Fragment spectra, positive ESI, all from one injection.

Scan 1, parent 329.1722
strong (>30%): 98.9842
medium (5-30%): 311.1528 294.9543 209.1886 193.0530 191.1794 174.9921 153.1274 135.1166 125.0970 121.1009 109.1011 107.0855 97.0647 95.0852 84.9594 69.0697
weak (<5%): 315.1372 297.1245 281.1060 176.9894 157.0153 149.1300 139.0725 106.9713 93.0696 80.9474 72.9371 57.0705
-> Composition C18H26NaO4+; not identified further. Another ion of the same compound would help confirm this. Estimated probability 0.96. Observed at 803 s. CE 32.
Annotated peaks: 57.0705: C4H9+; 69.0697: C5H9+; 93.0696: C7H9+; 95.0852: C7H11+; 97.0647: C6H9O+; 107.0855: C8H11+; 109.1011: C8H13+; 121.1009: C9H13+; 125.0970: C8H13O+; 135.1166: C10H15+ loss of C8H11NaO4; 153.1274: C10H17O+ loss of C8H9NaO3; 191.1794: C14H23+ loss of C4H3NaO4

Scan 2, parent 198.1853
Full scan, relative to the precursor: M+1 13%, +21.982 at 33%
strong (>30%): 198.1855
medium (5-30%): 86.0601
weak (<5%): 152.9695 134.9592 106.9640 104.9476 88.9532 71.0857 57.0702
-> Ion C12H24NO+, likely [M+H]+ of C12H23NO; structure open. Estimated probability 0.93. Observed at 804 s. CE 32.
Annotated peaks: 57.0702: C4H9+ loss of C8H15NO; 71.0857: C5H11+ loss of C7H13NO; 86.0601: C4H8NO+ loss of C8H16; 198.1855: C12H24NO+ (precursor)
Possible structures for C12H23NO [M+H]+ (probability): N-Octyl-2-pyrrolidone, CCCCCCCCN1CCCC1=O: 0.33; none of these: 0.67

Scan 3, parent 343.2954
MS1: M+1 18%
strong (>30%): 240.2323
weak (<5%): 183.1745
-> Composition C19H39N2O3+; not identified further. Likely class: Carboxylic acids and derivatives. Estimated probability 1.00. Observed at 809 s. CE 32.
Annotated peaks: 240.2323: C15H30NO+ loss of C4H9NO2

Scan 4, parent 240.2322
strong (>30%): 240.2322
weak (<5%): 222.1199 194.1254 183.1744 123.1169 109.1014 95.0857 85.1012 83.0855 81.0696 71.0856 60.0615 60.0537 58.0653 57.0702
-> Composition C15H30NO+; not identified further. Estimated probability 1.00. Observed at 809 s. CE 32.
Annotated peaks: 57.0702: C4H9+ loss of C11H21NO; 58.0653: C3H8N+ loss of C12H22O; 71.0856: C5H11+ loss of C10H19NO; 81.0696: C6H9+ loss of C9H21NO; 83.0855: C6H11+ loss of C9H19NO; 85.1012: C6H13+ loss of C9H17NO; 95.0857: C7H11+ loss of C8H19NO; 109.1014: C8H13+ loss of C7H17NO; 123.1169: C9H15+ loss of C6H15NO; 183.1744: C12H23O+ loss of C3H7N; 240.2322: C15H30NO+ (precursor)
Possible structures (probability): Lauric isopropanolamide, CCCCCCCCCCCC(=O)NCC(C)O as [M+H-H2O]+: 0.15; N-cyclopropyldodecanamide, CCCCCCCCCCCC(=O)NC1CC1 as [M+H]+: 0.04; N-(3-hydroxypropyl)dodecanamide, CCCCCCCCCCCC(=O)NCCCO as [M+H-H2O]+: 0.04; none of these: 0.77

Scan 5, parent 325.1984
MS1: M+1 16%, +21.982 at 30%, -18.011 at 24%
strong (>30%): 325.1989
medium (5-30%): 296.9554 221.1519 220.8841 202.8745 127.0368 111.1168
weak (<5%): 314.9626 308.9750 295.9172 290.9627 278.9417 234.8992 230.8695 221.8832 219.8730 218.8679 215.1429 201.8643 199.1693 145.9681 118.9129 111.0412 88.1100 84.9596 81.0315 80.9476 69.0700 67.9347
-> Ion C16H30NaO5+, likely [M+Na]+ of C16H30O5; structure open. Likely class: Carboxylic acids and derivatives. Estimated probability 0.92. Observed at 824 s. CE 32.
Annotated peaks: 69.0700: C5H9+; 81.0315: C3H6NaO+; 111.0412: C4H8NaO2+; 111.1168: C8H15+; 127.0368: C4H8NaO3+ loss of C12H22O2; 199.1693: C12H23O2+ loss of C4H7NaO3; 215.1429: C15H19O+ loss of CH11NaO4; 221.1519: C12H22NaO2+ loss of C4H8O3; 325.1989: C16H30NaO5+ (precursor)
Possible structures for C16H30O5 [M+Na]+ (probability): CC(C)C(=O)OCC(C)(C)C(OC(=O)C(C)(C)O)C(C)C (in silico): 0.07; CC(C)C(=O)OC(C(C)C)C(C)(C)COC(=O)C(C)(C)O (in silico): 0.03; none of these: 0.90

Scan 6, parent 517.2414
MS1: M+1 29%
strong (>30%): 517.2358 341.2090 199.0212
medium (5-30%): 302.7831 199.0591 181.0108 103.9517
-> Ion C26H38NaO9+, likely [M+Na]+ of C26H38O9; structure open. Estimated probability 0.96. Observed at 825 s. CE 32.
Annotated peaks: 181.0108: C6H6NaO5+; 199.0212: C6H8NaO6+; 341.2090: C20H30NaO3+ loss of C6H8O6; 517.2358: C26H38NaO9+ (precursor)

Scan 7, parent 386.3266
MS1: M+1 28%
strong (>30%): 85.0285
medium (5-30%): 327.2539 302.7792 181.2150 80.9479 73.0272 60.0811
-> Lipid: CAR 15:0 (C22H43NO4, [M+H]+). Observed at 834 s. CE 32.
Annotated peaks: 60.0811: C3H10N+; 85.0285: C4H5O2+; 327.2539: C19H35O4+ loss of C3H9N

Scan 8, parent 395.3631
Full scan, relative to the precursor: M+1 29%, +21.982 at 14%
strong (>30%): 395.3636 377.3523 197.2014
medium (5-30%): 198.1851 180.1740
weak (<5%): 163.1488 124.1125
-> Ion formula probably C24H47N2O2+. Estimated probability 0.78. Observed at 838 s. CE 32.
Annotated peaks: 180.1740: C12H22N+; 197.2014: C12H25N2+ loss of C12H22O2; 198.1851: C12H24NO+ loss of C12H23NO; 377.3523: C24H45N2O+ loss of H2O; 395.3636: C24H47N2O2+ (precursor)

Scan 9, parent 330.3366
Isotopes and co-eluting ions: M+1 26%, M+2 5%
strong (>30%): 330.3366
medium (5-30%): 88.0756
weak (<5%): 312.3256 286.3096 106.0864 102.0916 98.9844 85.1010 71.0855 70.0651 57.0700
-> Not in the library, but it fragments like Lauryldiethanolamine (CCCCCCCCCCCCN(CCO)CCO) offset by +56.0626 = +C4H8. Formula C20H43NO2, [M+H]+. Suggests C4H8 more (longer chain). The scaffold is a hypothesis. Observed at 840 s. CE 32.
Annotated peaks: 57.0700: C4H9+; 70.0651: C4H8N+; 71.0855: C5H11+; 85.1010: C6H13+; 88.0756: C4H10NO+; 102.0916: C5H12NO+; 106.0864: C4H12NO2+; 286.3096: C18H40NO+ loss of C2H4O; 312.3256: C20H42NO+ loss of H2O; 330.3366: C20H44NO2+ (precursor)

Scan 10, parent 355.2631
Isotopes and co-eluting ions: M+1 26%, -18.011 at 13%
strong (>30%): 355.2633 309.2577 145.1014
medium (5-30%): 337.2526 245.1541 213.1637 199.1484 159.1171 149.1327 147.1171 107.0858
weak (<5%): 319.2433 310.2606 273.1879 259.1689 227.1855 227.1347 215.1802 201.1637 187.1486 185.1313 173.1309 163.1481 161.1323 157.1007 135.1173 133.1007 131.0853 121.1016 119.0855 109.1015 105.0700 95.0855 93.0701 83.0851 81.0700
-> Composition C24H35O2+; not identified further. Likely class: Steroids and steroid derivatives. Estimated probability 1.00. Observed at 846 s. CE 32.
Annotated peaks: 81.0700: C6H9+; 95.0855: C7H11+; 107.0858: C8H11+; 109.1015: C8H13+; 145.1014: C11H13+; 147.1171: C11H15+; 149.1327: C11H17+; 159.1171: C12H15+ loss of C12H20O2; 161.1323: C12H17+ loss of C12H18O2; 163.1481: C12H19+ loss of C12H16O2; 199.1484: C15H19+ loss of C9H16O2; 201.1637: C15H21+ loss of C9H14O2; 213.1637: C16H21+ loss of C8H14O2; 215.1802: C16H23+ loss of C8H12O2; 245.1541: C16H21O2+ loss of C8H14; 309.2577: C23H33+ loss of CH2O2; 337.2526: C24H33O+ loss of H2O; 355.2633: C24H35O2+ (precursor)

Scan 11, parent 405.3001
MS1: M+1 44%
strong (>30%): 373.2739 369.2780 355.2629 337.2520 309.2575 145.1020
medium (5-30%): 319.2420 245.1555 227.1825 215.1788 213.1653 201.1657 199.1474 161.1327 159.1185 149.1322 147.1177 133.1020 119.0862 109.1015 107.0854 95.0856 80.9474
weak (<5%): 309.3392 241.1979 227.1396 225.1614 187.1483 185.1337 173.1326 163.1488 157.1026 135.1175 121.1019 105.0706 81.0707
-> [M+H]+ of methyl (3alpha)-3-hydroxy-12-oxocholan-24-oate (C25H40O4); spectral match. COC(=O)CCC(C)C1CCC2C3CCC4CC(O)CCC4(C)C3CC(=O)C12C. Observed at 846 s. CE 32.
Annotated peaks: 81.0707: C6H9+; 95.0856: C7H11+; 105.0706: C8H9+; 107.0854: C8H11+; 109.1015: C8H13+; 119.0862: C9H11+; 121.1019: C9H13+; 133.1020: C10H13+; 135.1175: C10H15+; 145.1020: C11H13+; 147.1177: C11H15+; 149.1322: C11H17+; 161.1327: C12H17+; 163.1488: C12H19+; 173.1326: C13H17+; 187.1483: C14H19+; 199.1474: C15H19+; 215.1788: C16H23+ loss of C9H18O4; 309.2575: C23H33+ loss of C2H8O4; 319.2420: C24H31+ loss of CH10O4; 337.2520: C24H33O+ loss of CH8O3; 355.2629: C24H35O2+ loss of CH6O2; 369.2780: C25H37O2+ loss of 2 H2O; 373.2739: C24H37O3+ loss of CH4O

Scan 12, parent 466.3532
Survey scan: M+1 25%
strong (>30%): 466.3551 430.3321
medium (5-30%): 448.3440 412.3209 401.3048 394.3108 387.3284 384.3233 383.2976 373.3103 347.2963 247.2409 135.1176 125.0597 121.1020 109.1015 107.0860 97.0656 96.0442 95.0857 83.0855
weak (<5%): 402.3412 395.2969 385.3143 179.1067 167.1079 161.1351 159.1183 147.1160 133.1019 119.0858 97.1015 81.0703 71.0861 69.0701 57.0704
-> Composition C27H48NO5+; not identified further. Estimated probability 0.94. Observed at 846 s. CE 32.
Annotated peaks: 57.0704: C4H9+; 69.0701: C5H9+; 71.0861: C5H11+; 81.0703: C6H9+; 83.0855: C6H11+; 95.0857: C7H11+; 96.0442: C5H6NO+; 97.0656: C6H9O+; 97.1015: C7H13+; 107.0860: C8H11+; 109.1015: C8H13+; 119.0858: C9H11+; 121.1020: C9H13+; 125.0597: C7H9O2+; 133.1019: C10H13+; 135.1176: C10H15+; 147.1160: C11H15+; 179.1067: C11H15O2+; 373.3103: C25H41O2+ loss of C2H7NO3; 394.3108: C27H40NO+ loss of H8O4; 401.3048: C26H41O3+ loss of CH7NO2; 412.3209: C27H42NO2+ loss of 3 H2O; 430.3321: C27H44NO3+ loss of 2 H2O; 448.3440: C27H46NO4+ loss of H2O; 466.3551: C27H48NO5+ (precursor)

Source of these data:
Instrument: Thermo Q Exactive HF-X Orbitrap
Run type: pooled QC
Sample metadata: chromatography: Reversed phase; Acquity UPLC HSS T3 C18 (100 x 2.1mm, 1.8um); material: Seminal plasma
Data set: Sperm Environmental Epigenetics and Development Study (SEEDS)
